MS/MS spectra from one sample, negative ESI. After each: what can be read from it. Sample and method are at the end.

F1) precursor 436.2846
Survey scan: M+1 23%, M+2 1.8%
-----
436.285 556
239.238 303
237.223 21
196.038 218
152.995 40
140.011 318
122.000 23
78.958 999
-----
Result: The ion is C21H43NO6P-. Confidence 1.00. tR 8.1 min. Collision energy 30.
Peaks:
  78.958 O3P-
  140.011 C2H7NO4P-
  239.238 C16H31O-
  436.285 C21H43NO6P- precursor

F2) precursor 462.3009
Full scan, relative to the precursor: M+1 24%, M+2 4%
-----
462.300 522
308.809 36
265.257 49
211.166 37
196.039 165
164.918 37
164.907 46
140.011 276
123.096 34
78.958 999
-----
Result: C23H45NO6P-; most likely C23H46NO6P as [M-H]-. No structure assigned. Confidence 0.97. tR 8.4 min. Collision energy 30.
Peaks:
  78.958 O3P-
  140.011 C2H7NO4P-
  462.300 C23H45NO6P- precursor

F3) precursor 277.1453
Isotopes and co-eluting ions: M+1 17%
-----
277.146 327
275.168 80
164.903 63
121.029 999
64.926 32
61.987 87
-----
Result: The ion is C16H21O4-. Confidence 0.96. tR 8.5 min. Collision energy 30.
Peaks:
  121.029 C7H5O2-
  277.146 C16H21O4- precursor

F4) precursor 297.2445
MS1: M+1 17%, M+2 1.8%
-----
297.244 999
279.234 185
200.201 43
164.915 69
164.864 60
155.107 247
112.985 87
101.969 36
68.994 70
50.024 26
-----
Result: The ion is C18H33O3-. Class: Fatty Acyls. Confidence 1.00. tR 8.6 min. Collision energy 30.
Peaks:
  155.107 C9H15O2-
  279.234 C18H31O2- loss of H2O
  297.244 C18H33O3- precursor

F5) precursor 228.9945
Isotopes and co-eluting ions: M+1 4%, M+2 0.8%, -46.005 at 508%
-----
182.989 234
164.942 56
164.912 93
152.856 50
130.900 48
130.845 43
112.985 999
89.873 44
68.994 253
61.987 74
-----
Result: The ion is C4H3F6O4-. Class: Organooxygen compounds. Confidence 0.99. tR 8.6 min. Collision energy 30.
Peaks:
  68.994 CF3-
  112.985 C2F3O2-
  182.989 C3HF6O2- loss of CH2O2

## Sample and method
Organism or sample type: Homo sapiens
MS platform: Thermo Q Exactive Orbitrap
Treatment: normoxia (control)
Time: 24 h
Method: negative mode, reversed phase
Material: cultured cells
Strain: T24 bladder cancer cell line
Sample: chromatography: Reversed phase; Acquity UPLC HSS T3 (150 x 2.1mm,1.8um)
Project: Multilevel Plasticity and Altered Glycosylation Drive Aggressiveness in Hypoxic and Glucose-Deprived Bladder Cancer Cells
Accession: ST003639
